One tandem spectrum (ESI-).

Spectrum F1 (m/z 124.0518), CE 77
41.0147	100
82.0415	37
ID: C5H6N3O-; most likely C5H7N3O as [M-H]-. No structure assigned. Eluted at 169 s.
Peaks:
  82.0415: C3H4N3-

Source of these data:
Organism or sample type: Escherichia coli
Acquired on: Thermo Orbitrap Exploris 240
Preparation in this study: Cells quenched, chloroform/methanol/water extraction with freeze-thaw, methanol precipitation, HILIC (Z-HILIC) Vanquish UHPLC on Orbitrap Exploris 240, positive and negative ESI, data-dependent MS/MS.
Strain: clinical isolate
Dose: 4x MIC
Material: bacterial cell pellet
Time: 4 h
Data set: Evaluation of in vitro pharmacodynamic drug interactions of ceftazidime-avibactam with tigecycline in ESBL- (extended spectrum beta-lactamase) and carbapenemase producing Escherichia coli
